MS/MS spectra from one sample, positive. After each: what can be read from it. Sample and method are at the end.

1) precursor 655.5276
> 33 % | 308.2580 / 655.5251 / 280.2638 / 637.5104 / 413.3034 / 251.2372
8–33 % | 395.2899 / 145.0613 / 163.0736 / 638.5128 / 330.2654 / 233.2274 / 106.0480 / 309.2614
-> C37H71N2O7+; most likely C37H70N2O7 as [M+H]+. No structure assigned. Class: Carboxylic acids and derivatives. Estimated probability 0.97. RT = 12.9 min.
Possible structures for C37H70N2O7 [M+H]+ (probability): 49% CC(C)CCCCCCCCCCCC(=O)OC(CCCCCCCCCCCC(C)C)CC(=O)NCC(=O)NC(CO)C(=O)O; 5% NAGlySer 15:0/17:0, CCCCCCCCCCCCCCC(=O)OC(CCCCCCCC)CCCCCCCC(=O)NCC(=O)NC(CO)C(=O)O; 46% other
Assigned peaks: m/z 145.0613 C5H9N2O3+; m/z 233.2274 C17H29+; m/z 251.2372 C17H31O+; m/z 280.2638 C18H34NO+; m/z 308.2580 C19H34NO2+; m/z 330.2654 C18H36NO4+; m/z 395.2899 C22H39N2O4+; m/z 655.5251 C37H71N2O7+ precursor

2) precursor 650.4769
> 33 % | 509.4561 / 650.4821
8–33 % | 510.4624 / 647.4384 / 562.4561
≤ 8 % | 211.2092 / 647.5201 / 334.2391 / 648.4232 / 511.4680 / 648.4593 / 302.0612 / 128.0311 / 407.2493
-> Level 3: PE 29:0 | C34H68NO8P | [M+H]+. RT = 12.4 min.
Assigned peaks: m/z 334.2391 C20H32NO3+; m/z 509.4561 C32H61O4+; m/z 650.4821 C34H69NO8P+ precursor

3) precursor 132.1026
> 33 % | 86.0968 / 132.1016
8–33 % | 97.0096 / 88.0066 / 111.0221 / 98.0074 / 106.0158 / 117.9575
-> C6H14NO2+; most likely C6H13NO2 as [M+H]+. No structure assigned. Class: Carboxylic acids and derivatives. Estimated probability 0.98. RT = 14.4 min.
Possible structures for C6H13NO2 [M+H]+ (probability): 37% Leucine, CC(C)CC(N)C(=O)O; 5% Isoleucine, CCC(C)C(N)C(=O)O; 4% Norleucine, CCCCC(N)C(=O)O; 54% other
Assigned peaks: m/z 86.0968 C5H12N+; m/z 132.1016 C6H14NO2+ precursor

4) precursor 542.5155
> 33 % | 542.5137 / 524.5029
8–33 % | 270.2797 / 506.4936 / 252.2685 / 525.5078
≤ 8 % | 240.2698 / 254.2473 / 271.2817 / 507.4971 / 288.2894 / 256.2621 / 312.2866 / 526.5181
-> C33H68NO4+; most likely C33H67NO4 as [M+H]+. No structure assigned. Class: Sphingolipids. Estimated probability 0.95. RT = 12.5 min.
Assigned peaks: m/z 252.2685 C17H34N+; m/z 254.2473 C16H32NO+; m/z 270.2797 C17H36NO+; m/z 288.2894 C17H38NO2+; m/z 506.4936 C33H64NO2+; m/z 524.5029 C33H66NO3+; m/z 542.5137 C33H68NO4+ precursor

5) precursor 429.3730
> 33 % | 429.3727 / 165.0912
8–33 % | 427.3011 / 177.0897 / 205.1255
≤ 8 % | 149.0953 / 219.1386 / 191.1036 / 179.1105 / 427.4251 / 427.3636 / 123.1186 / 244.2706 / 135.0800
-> Ion formula C29H49O2+; adduct and structure open. Estimated probability 0.96. RT = 12.5 min.
Assigned peaks: m/z 135.0800 C9H11O+; m/z 149.0953 C10H13O+; m/z 165.0912 C10H13O2+; m/z 219.1386 C14H19O2+; m/z 429.3727 C29H49O2+ precursor

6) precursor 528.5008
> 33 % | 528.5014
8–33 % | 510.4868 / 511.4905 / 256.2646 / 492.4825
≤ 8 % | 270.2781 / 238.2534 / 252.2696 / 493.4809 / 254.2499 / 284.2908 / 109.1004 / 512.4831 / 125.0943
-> C32H66NO4+; most likely C32H65NO4 as [M+H]+. No structure assigned. Estimated probability 0.95. RT = 12.2 min.
Assigned peaks: m/z 109.1004 C8H13+; m/z 238.2534 C16H32N+; m/z 252.2696 C17H34N+; m/z 256.2646 C16H34NO+; m/z 510.4868 C32H64NO3+; m/z 528.5014 C32H66NO4+ precursor

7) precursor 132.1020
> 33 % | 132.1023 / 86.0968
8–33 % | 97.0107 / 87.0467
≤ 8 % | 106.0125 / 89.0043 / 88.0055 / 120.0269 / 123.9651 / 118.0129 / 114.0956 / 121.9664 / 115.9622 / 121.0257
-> C6H14NO2+; most likely C6H13NO2 as [M+H]+. No structure assigned. Class: Carboxylic acids and derivatives. Estimated probability 0.95. RT = 12.6 min.
Possible structures for C6H13NO2 [M+H]+ (probability): 13% Leucine, CC(C)CC(N)C(=O)O; 6% Isoleucine, CCC(C)C(N)C(=O)O; 4% Norleucine, CCCCC(N)C(=O)O; 77% other
Assigned peaks: m/z 86.0968 C5H12N+; m/z 132.1023 C6H14NO2+ precursor

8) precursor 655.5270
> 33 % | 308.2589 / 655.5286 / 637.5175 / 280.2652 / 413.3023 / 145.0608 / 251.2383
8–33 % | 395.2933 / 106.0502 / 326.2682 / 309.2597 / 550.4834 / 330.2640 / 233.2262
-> C37H71N2O7+; most likely C37H70N2O7 as [M+H]+. No structure assigned. Class: Carboxylic acids and derivatives. Estimated probability 0.98. RT = 12.9 min.
Possible structures for C37H70N2O7 [M+H]+ (probability): 49% CC(C)CCCCCCCCCCCC(=O)OC(CCCCCCCCCCCC(C)C)CC(=O)NCC(=O)NC(CO)C(=O)O; 5% NAGlySer 15:0/17:0, CCCCCCCCCCCCCCC(=O)OC(CCCCCCCC)CCCCCCCC(=O)NCC(=O)NC(CO)C(=O)O; 46% other
Assigned peaks: m/z 106.0502 C3H8NO3+; m/z 145.0608 C5H9N2O3+; m/z 233.2262 C17H29+; m/z 308.2589 C19H34NO2+; m/z 326.2682 C19H36NO3+; m/z 330.2640 C18H36NO4+; m/z 413.3023 C22H41N2O5+; m/z 550.4834 C34H64NO4+; m/z 637.5175 C37H69N2O6+; m/z 655.5286 C37H71N2O7+ precursor

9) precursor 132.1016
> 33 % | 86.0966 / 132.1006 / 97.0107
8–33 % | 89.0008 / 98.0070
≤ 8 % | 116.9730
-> C6H14NO2+; most likely C6H13NO2 as [M+H]+. No structure assigned. Class: Carboxylic acids and derivatives. Estimated probability 0.94. RT = 13.6 min.
Possible structures for C6H13NO2 [M+H]+ (probability): 36% Leucine, CC(C)CC(N)C(=O)O; 3% Isoleucine, CCC(C)C(N)C(=O)O; 61% other
Assigned peaks: m/z 86.0966 C5H12N+; m/z 132.1006 C6H14NO2+ precursor

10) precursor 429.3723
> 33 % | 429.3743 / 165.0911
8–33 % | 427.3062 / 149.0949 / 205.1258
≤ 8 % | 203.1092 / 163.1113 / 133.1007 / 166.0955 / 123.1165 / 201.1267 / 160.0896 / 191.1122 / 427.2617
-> Ion formula C29H49O2+; adduct and structure open. Estimated probability 0.98. RT = 13.0 min.
Assigned peaks: m/z 123.1165 C9H15+; m/z 133.1007 C10H13+; m/z 163.1113 C11H15O+; m/z 165.0911 C10H13O2+; m/z 201.1267 C14H17O+; m/z 429.3743 C29H49O2+ precursor

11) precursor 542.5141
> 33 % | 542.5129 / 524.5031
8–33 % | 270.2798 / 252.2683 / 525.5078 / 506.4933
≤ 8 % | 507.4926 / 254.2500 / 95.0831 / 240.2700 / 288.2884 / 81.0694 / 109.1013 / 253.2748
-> C33H68NO4+; most likely C33H67NO4 as [M+H]+. No structure assigned. Class: Sphingolipids. Estimated probability 0.97. RT = 12.5 min.
Assigned peaks: m/z 81.0694 C6H9+; m/z 109.1013 C8H13+; m/z 252.2683 C17H34N+; m/z 270.2798 C17H36NO+; m/z 506.4933 C33H64NO2+; m/z 524.5031 C33H66NO3+; m/z 542.5129 C33H68NO4+ precursor

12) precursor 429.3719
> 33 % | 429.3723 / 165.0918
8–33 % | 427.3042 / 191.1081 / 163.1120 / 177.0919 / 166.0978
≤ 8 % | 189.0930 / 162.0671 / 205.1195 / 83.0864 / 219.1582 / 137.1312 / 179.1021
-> Ion formula C29H49O2+; adduct and structure open. Estimated probability 0.98. RT = 13.1 min.
Assigned peaks: m/z 83.0864 C6H11+; m/z 162.0671 C10H10O2+•; m/z 163.1120 C11H15O+; m/z 165.0918 C10H13O2+; m/z 177.0919 C11H13O2+; m/z 429.3723 C29H49O2+ precursor

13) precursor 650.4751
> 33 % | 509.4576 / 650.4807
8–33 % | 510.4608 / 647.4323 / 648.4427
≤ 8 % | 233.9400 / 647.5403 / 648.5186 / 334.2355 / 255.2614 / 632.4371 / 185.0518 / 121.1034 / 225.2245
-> Lipid: PE 29:0 (C34H68NO8P, [M+H]+). Sum composition; the individual chains are not resolved. RT = 12.4 min.
Assigned peaks: m/z 509.4576 C32H61O4+; m/z 650.4807 C34H69NO8P+ precursor

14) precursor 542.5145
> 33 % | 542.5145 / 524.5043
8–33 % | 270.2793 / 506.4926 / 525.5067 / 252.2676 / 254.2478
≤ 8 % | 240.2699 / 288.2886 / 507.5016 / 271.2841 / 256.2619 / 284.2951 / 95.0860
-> C33H68NO4+; most likely C33H67NO4 as [M+H]+. No structure assigned. Estimated probability 0.97. RT = 12.5 min.
Assigned peaks: m/z 95.0860 C7H11+; m/z 254.2478 C16H32NO+; m/z 270.2793 C17H36NO+; m/z 284.2951 C18H38NO+; m/z 506.4926 C33H64NO2+; m/z 524.5043 C33H66NO3+; m/z 542.5145 C33H68NO4+ precursor

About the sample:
Sample origin: Mus musculus
MS platform: Bruker impact HD (Q-TOF)
Sample: material: cecum; time: embryonic day 17.5
Data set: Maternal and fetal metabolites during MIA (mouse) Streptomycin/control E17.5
